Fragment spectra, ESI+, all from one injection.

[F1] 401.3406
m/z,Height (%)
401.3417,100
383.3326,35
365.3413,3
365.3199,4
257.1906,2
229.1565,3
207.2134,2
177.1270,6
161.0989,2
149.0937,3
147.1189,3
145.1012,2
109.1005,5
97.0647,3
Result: Composition C27H45O2+; not identified further. Class: Steroids and steroid derivatives. Retention 3.8 min.
Fragment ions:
- 401.3417 C27H45O2+ precursor
- 383.3326 C27H43O+ loss of H2O
- 365.3199 C27H41+ loss of 2 H2O
- 257.1906 C18H25O+
- 177.1270 C12H17O+
- 145.1012 C11H13+
- 109.1005 C8H13+
- 97.0647 C6H9O+

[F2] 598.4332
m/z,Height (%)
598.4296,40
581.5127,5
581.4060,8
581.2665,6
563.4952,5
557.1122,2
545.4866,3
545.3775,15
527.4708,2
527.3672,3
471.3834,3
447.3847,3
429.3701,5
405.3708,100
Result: C33H60NO8+; most likely C33H56O8 as [M+NH4]+. No structure assigned. Retention 3.9 min.
Fragment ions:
- 598.4296 C33H60NO8+ precursor
- 581.4060 C33H57O8+ loss of NH3
- 429.3701 C29H49O2+
- 405.3708 C27H49O2+
Possible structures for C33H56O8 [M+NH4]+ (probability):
- CCCCCCCCCCCCCCCCCCCCCc1cc(O)cc(OC2OC(C(=O)O)C(O)C(O)C2O)c1 (in silico), p=0.21
- none of these, p=0.79

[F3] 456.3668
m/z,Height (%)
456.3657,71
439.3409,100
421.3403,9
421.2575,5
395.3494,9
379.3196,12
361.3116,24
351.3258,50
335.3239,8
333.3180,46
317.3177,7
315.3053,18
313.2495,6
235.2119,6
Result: C26H50NO5+; most likely C26H46O5 as [M+NH4]+. No structure assigned. Retention 4.1 min.
Fragment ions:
- 456.3657 C26H50NO5+ precursor
- 439.3409 C26H47O5+ loss of NH3
- 379.3196 C24H43O3+ loss of C2H7NO2
- 361.3116 C24H41O2+ loss of C2H9NO3
- 351.3258 C23H43O2+
- 333.3180 C23H41O+
- 315.3053 C23H39+
Possible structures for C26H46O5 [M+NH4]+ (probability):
- CCCCCCCCCCCCCCCCCC=C1CC(CO)(COC(C)=O)OC1=O, p=0.46
- none of these, p=0.54

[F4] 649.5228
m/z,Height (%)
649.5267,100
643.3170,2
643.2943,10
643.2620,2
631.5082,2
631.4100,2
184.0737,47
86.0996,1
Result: Fragments are those of a sphingomyelin. Mass fits SM 30:0;O2, C35H73N2O6P, as [M+H]+. Retention 4.8 min.
Fragment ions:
- 649.5267 C35H74N2O6P+ precursor
- 184.0737 C5H15NO4P+

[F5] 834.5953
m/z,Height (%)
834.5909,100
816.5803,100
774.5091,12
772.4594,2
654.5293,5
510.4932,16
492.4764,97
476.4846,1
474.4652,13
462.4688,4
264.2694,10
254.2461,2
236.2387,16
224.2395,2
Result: C44H83NO13, [M+H]+: Hex2Cer 32:1;O2 or an isomer (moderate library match). (dihexosylceramide). Retention 5.2 min.
Fragment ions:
- 834.5909 C44H84NO13+ precursor
- 816.5803 C44H82NO12+ loss of H2O
- 474.4652 C32H60NO+
- 264.2694 C18H34N+
- 236.2387 C16H30N+

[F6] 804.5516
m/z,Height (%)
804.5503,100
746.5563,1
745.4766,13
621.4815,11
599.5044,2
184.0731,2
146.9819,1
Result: C44H80NNaO8P+; most likely C44H80NO8P as [M+Na]+. No structure assigned. Class: Glycerophospholipids. Retention 6.1 min.
Fragment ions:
- 804.5503 C44H80NNaO8P+ precursor
- 745.4766 C41H71NaO8P+ loss of C3H9N
- 146.9819 C2H5NaO4P+

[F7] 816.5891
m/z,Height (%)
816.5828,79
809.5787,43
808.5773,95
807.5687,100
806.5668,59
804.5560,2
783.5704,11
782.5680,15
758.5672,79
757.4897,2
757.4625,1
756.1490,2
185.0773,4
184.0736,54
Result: ether phosphatidylcholine; PC O-40:8; C48H82NO7P; [M+H]+. Retention 6.2 min.
Fragment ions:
- 816.5828 C48H83NO7P+ precursor
- 782.5680 C48H79O6P+•
- 758.5672 C46H79O6P+•
- 184.0736 C5H15NO4P+

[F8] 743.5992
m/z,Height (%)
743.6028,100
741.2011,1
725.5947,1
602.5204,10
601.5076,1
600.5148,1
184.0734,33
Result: C42H84N2O6P+; most likely C42H83N2O6P as [M+H]+. No structure assigned. Class: Sphingolipids. Retention 6.5 min.
Fragment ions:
- 743.6028 C42H84N2O6P+ precursor
- 725.5947 C42H82N2O5P+ loss of H2O
- 184.0734 C5H15NO4P+

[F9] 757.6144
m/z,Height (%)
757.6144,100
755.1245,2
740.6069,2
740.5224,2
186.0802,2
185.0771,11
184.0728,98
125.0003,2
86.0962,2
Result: C43H86N2O6P+; most likely C43H85N2O6P as [M+H]+. No structure assigned. Class: Sphingolipids. Retention 6.5 min.
Fragment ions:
- 757.6144 C43H86N2O6P+ precursor
- 184.0728 C5H15NO4P+

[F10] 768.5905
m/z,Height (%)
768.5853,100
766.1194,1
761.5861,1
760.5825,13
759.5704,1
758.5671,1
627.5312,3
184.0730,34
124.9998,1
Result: [M+H]+ of PC O-36:4, C44H82NO7P (rule-based lipid annotation). Retention 6.8 min.
Fragment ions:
- 768.5853 C44H83NO7P+ precursor
- 184.0730 C5H15NO4P+

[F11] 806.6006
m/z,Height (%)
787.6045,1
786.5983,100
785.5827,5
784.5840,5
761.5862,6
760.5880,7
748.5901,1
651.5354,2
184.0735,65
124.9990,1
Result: The ion is best explained as C47H85NO7P+. Retention 6.9 min.
Fragment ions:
- 761.5862 C46H82O6P+ loss of CH3NO
- 184.0735 C5H15NO4P+

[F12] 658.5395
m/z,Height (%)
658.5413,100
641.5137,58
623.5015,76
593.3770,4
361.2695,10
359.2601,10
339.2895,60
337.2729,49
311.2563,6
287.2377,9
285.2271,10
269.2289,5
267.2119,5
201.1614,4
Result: Level 3: DG 38:6 | C41H68O5 | [M+NH4]+. Only the total of carbons and double bonds is known. Retention 7.4 min.
Fragment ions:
- 658.5413 C41H72NO5+ precursor
- 641.5137 C41H69O5+ loss of NH3
- 623.5015 C41H67O4+ loss of H2O + NH3
- 359.2601 C23H35O3+
- 339.2895 C21H39O3+
- 337.2729 C21H37O3+
- 311.2563 C19H35O3+
- 287.2377 C20H31O+
- 267.2119 C20H27+

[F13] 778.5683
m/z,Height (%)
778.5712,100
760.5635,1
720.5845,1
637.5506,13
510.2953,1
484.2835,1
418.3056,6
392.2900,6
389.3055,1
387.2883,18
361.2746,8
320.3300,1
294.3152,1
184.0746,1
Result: Composition C45H81NO7P+; not identified further. Class: Glycerophospholipids. Retention 7.5 min.
Fragment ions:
- 778.5712 C45H81NO7P+ precursor
- 760.5635 C45H79NO6P+ loss of H2O
- 510.2953 C27H45NO6P+
- 484.2835 C25H43NO6P+
- 418.3056 C22H45NO4P+
- 392.2900 C20H43NO4P+
- 387.2883 C25H39O3+
- 361.2746 C23H37O3+

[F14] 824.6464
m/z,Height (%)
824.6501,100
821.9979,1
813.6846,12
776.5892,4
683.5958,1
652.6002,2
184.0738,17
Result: ether phosphatidylcholine; PC O-40:4; C48H90NO7P; [M+H]+. Retention 7.8 min.
Fragment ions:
- 824.6501 C48H91NO7P+ precursor
- 184.0738 C5H15NO4P+

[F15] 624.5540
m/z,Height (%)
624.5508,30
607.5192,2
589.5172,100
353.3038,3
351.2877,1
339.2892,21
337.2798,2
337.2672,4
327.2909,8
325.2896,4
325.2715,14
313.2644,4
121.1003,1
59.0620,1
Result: Level 3: DG 35:2 | C38H70O5 | [M+NH4]+. Retention 7.9 min.
Fragment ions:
- 624.5508 C38H74NO5+ precursor
- 589.5172 C38H69O4+ loss of H2O + NH3
- 339.2892 C21H39O3+
- 327.2909 C20H39O3+

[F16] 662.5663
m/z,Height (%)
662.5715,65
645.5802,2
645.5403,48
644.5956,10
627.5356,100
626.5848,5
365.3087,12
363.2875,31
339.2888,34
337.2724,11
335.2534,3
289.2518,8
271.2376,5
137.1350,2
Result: [M+NH4]+ of DG 38:4, C41H72O5 (rule-based lipid annotation). Retention 7.9 min.
Fragment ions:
- 662.5715 C41H76NO5+ precursor
- 627.5356 C41H71O4+ loss of H2O + NH3
- 363.2875 C23H39O3+
- 339.2888 C21H39O3+
- 337.2724 C21H37O3+
- 289.2518 C20H33O+

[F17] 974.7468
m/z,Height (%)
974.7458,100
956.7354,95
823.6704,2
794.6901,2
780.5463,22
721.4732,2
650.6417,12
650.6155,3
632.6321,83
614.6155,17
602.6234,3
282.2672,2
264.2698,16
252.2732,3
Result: C54H104NO13+; most likely C54H103NO13 as [M+H]+. No structure assigned. Class: Sphingolipids. Retention 8.2 min.
Fragment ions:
- 974.7458 C54H104NO13+ precursor
- 956.7354 C54H102NO12+ loss of H2O
- 780.5463 C40H78NO13+
- 650.6417 C42H84NO3+
- 632.6321 C42H82NO2+
- 264.2698 C18H34N+

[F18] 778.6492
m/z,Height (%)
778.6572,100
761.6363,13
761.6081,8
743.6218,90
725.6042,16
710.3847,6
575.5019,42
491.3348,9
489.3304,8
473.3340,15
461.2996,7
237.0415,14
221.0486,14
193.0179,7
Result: Unknown. Retention 9.0 min.

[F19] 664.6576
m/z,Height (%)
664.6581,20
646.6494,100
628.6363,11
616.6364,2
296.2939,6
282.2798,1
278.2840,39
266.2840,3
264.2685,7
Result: Composition C43H86NO3+; not identified further. Class: Sphingolipids. Retention 9.1 min.
Fragment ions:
- 664.6581 C43H86NO3+ precursor
- 646.6494 C43H84NO2+ loss of H2O
- 628.6363 C43H82NO+ loss of 2 H2O
- 296.2939 C19H38NO+
- 278.2840 C19H36N+
- 264.2685 C18H34N+

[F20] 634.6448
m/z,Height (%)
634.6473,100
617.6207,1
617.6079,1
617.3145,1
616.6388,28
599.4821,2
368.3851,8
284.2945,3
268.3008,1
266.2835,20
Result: Composition C42H84NO2+; not identified further. Retention 9.1 min.
Fragment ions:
- 634.6473 C42H84NO2+ precursor
- 616.6388 C42H82NO+ loss of H2O
- 284.2945 C18H38NO+
- 268.3008 C18H38N+
- 266.2835 C18H36N+
Possible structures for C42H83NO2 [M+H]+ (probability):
- N-[(E,2S,3R)-3-hydroxyoctadec-4-en-2-yl]tetracosanamide, CCCCCCCCCCCCCC=CC(O)C(C)NC(=O)CCCCCCCCCCCCCCCCCCCCCCC, p=0.30
- none of these, p=0.70

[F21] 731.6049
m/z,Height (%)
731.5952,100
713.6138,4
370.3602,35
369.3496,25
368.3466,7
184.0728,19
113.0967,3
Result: [M+H]+ of SM 36:1;O2, C41H83N2O6P (rule-based lipid annotation). Retention 9.2 min.
Fragment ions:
- 184.0728 C5H15NO4P+
- 113.0967 C7H13O+

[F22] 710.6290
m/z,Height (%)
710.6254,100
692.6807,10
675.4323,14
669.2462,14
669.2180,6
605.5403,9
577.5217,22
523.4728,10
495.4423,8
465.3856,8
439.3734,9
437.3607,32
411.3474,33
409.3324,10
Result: Composition C43H84NO6+; not identified further. Class: Glycerolipids. Retention 9.3 min.
Fragment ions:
- 710.6254 C43H84NO6+ precursor
- 605.5403 C38H71NO4+•
- 577.5217 C37H69O4+
- 523.4728 C33H63O4+
- 495.4423 C31H59O4+
- 465.3856 C28H51NO4+•
- 437.3607 C27H49O4+
- 411.3474 C25H47O4+
- 409.3324 C25H45O4+

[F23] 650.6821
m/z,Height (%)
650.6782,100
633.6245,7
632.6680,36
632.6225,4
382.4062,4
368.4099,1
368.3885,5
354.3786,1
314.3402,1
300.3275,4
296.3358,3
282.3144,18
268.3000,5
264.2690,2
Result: C43H88NO2+; most likely C43H87NO2 as [M+H]+. No structure assigned. Class: Sphingolipids. Retention 9.5 min.
Fragment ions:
- 650.6782 C43H88NO2+ precursor
- 632.6680 C43H86NO+ loss of H2O
- 382.4062 C25H52NO+
- 368.3885 C24H50NO+
- 300.3275 C19H42NO+
- 282.3144 C19H40N+
- 268.3000 C18H38N+
- 264.2690 C18H34N+
Possible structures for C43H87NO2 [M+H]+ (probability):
- CCCCCCCCCCCCCCCCCCCCCCCC(=O)NC(CC)C(O)CCCCCCCCCCCCCCC (in silico), p=0.08
- CCCCCCCCCCCCCCCCCCCCCCCC(=O)NC(C)C(O)CCCCCCCCCCCCCCCC (in silico), p=0.07
- none of these, p=0.85

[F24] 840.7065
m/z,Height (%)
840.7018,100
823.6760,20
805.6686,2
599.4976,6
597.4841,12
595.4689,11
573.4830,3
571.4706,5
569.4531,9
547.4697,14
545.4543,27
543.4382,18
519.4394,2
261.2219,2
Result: Composition C53H94NO6+; not identified further. Class: Glycerolipids. Retention 9.6 min.
Fragment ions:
- 840.7018 C53H94NO6+ precursor
- 805.6686 C53H89O5+ loss of H2O + NH3
- 595.4689 C39H63O4+
- 571.4706 C37H63O4+
- 569.4531 C37H61O4+
- 547.4697 C35H63O4+
- 545.4543 C35H61O4+
- 543.4382 C35H59O4+
- 519.4394 C33H59O4+
- 261.2219 C18H29O+

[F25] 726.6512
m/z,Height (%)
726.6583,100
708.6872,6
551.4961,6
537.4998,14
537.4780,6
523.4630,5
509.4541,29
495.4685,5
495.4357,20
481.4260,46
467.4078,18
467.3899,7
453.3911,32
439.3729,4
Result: Tentative composition C44H88NO6+. Retention 9.6 min.
Fragment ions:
- 726.6583 C44H88NO6+ precursor
- 509.4541 C32H61O4+
- 481.4260 C30H57O4+
- 467.4078 C29H55O4+
- 453.3911 C28H53O4+

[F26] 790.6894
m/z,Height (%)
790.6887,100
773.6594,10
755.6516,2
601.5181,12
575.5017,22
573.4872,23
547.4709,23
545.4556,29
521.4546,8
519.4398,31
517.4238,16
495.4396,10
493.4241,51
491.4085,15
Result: Composition C49H92NO6+; not identified further. Class: Glycerolipids. Retention 9.7 min.
Fragment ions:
- 790.6887 C49H92NO6+ precursor
- 755.6516 C49H87O5+ loss of H2O + NH3
- 601.5181 C39H69O4+
- 575.5017 C37H67O4+
- 573.4872 C37H65O4+
- 547.4709 C35H63O4+
- 545.4556 C35H61O4+
- 521.4546 C33H61O4+
- 519.4398 C33H59O4+
- 517.4238 C33H57O4+
- 495.4396 C31H59O4+
- 493.4241 C31H57O4+
- 491.4085 C31H55O4+

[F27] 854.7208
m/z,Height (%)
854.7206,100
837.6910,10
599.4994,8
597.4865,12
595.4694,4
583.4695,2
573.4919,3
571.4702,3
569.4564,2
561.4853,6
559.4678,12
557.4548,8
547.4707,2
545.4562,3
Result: Composition C54H96NO6+; not identified further. Class: Glycerolipids. Retention 9.8 min.
Fragment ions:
- 854.7206 C54H96NO6+ precursor
- 597.4865 C39H65O4+
- 595.4694 C39H63O4+
- 583.4695 C38H63O4+
- 573.4919 C37H65O4+
- 571.4702 C37H63O4+
- 569.4564 C37H61O4+
- 561.4853 C36H65O4+
- 557.4548 C36H61O4+
- 547.4707 C35H63O4+
- 545.4562 C35H61O4+

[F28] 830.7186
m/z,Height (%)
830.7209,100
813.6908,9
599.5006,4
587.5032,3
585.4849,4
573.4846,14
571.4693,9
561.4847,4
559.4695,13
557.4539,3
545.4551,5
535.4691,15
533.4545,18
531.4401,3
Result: Composition C52H96NO6+; not identified further. Class: Glycerolipids. Retention 9.9 min.
Fragment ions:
- 830.7209 C52H96NO6+ precursor
- 599.5006 C39H67O4+
- 587.5032 C38H67O4+
- 585.4849 C38H65O4+
- 573.4846 C37H65O4+
- 571.4693 C37H63O4+
- 561.4847 C36H65O4+
- 559.4695 C36H63O4+
- 557.4539 C36H61O4+
- 545.4551 C35H61O4+
- 535.4691 C34H63O4+
- 533.4545 C34H61O4+
- 531.4401 C34H59O4+

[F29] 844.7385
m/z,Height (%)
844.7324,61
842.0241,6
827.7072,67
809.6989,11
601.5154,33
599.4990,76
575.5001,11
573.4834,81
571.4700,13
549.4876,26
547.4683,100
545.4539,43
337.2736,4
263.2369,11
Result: The ion is best explained as C53H98NO6+. Retention 10.0 min.
Fragment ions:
- 844.7324 C53H98NO6+ precursor
- 809.6989 C53H93O5+ loss of H2O + NH3
- 601.5154 C39H69O4+
- 575.5001 C37H67O4+
- 571.4700 C37H63O4+
- 549.4876 C35H65O4+
- 545.4539 C35H61O4+
- 337.2736 C21H37O3+
- 263.2369 C18H31O+

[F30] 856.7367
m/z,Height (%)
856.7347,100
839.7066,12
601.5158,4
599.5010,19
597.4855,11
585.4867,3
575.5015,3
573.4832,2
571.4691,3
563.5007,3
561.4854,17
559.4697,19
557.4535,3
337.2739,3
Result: Composition C54H98NO6+; not identified further. Class: Glycerolipids. Retention 10.0 min.
Fragment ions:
- 856.7347 C54H98NO6+ precursor
- 601.5158 C39H69O4+
- 599.5010 C39H67O4+
- 597.4855 C39H65O4+
- 585.4867 C38H65O4+
- 575.5015 C37H67O4+
- 571.4691 C37H63O4+
- 563.5007 C36H67O4+
- 561.4854 C36H65O4+
- 559.4697 C36H63O4+
- 557.4535 C36H61O4+
- 337.2739 C21H37O3+

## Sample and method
Sample origin: Homo sapiens
Sample metadata: treatment: aromatase inhibitor therapy; material: serum; method: positive mode; time: 3 months; clinical group: no significant arthralgia, stayed on therapy
Title: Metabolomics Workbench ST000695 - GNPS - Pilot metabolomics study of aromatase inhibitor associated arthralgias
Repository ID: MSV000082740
